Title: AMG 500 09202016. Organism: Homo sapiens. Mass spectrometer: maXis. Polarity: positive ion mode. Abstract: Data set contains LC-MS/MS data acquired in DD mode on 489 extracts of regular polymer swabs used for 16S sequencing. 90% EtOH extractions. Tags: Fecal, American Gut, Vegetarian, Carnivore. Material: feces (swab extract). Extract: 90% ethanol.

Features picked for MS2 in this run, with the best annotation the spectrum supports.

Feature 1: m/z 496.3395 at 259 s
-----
1. (86.0966,8) C5H12N+
2. (104.1069,37) C5H14NO+
3. (105.1097,2)
4. (125.0000,10) C2H6O4P+
5. (184.0730,68) C5H15NO4P+
6. (185.0760,4)
7. (258.1077,1)
8. (313.2731,2)
9. (478.3303,6) C24H49NO6P+ (loss of H2O)
10. (479.3357,1)
11. (496.3390,100) C24H51NO7P+ (precursor)
-----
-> Lipid: LPC 16:0 (C24H50NO7P, [M+H]+). The spectrum gives chain length, not branching or attachment site.

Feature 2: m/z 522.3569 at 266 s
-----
1. (86.0972,15) C5H12N+
2. (98.9841,2)
3. (104.1071,50) C5H14NO+
4. (106.0504,3)
5. (124.9992,20) C2H6O4P+
6. (184.0735,96) C5H15NO4P+
7. (185.0754,5)
8. (258.1107,3)
9. (341.3044,9) C21H41O3+
10. (421.2747,2)
11. (504.3474,9)
12. (522.3561,100) C26H53NO7P+ (precursor)
-----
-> lysophosphatidylcholine; LPC 18:1; C26H52NO7P; [M+H]+.

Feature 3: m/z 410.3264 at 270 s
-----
1. (86.0602,19) C4H8NO+
2. (132.0654,100) C5H10NO3+
3. (133.0679,5)
4. (410.3259,13) C24H44NO4+ (precursor)
-----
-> Ion formula probably C24H44NO4+. (p = 0.67)

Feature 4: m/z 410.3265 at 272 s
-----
1. (86.0599,22) C4H8NO+
2. (132.0653,100) C5H10NO3+
3. (133.0692,5)
4. (364.3207,2)
5. (410.3255,14) C24H44NO4+ (precursor)
-----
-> Ion formula probably C24H44NO4+. Class: Carboxylic acids and derivatives. (p = 0.67)

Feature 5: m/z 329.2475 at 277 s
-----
1. (79.0544,8) C6H7+
2. (81.0697,13) C6H9+
3. (93.0701,9) C7H9+
4. (95.0854,14) C7H11+
5. (97.0650,43) C6H9O+
6. (105.0705,6) C8H9+
7. (109.0642,65) C7H9O+
8. (110.0683,4)
9. (121.0665,4)
10. (121.1005,5) C9H13+
11. (123.0806,14) C8H11O+
12. (133.1023,4)
13. (135.1160,6) C10H15+
14. (145.1021,4)
15. (171.1137,3)
16. (233.2258,4) C17H29+ (loss of C5H4O2)
17. (251.2346,4)
18. (253.1963,9)
19. (271.2050,7) C19H27O+ (loss of C3H6O)
20. (301.2529,6) C21H33O+ (loss of CO)
21. (312.2890,4)
22. (329.2481,100) C22H33O2+ (precursor)
-----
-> The ion is C22H33O2+. Class: Steroids and steroid derivatives. (p = 1.00)
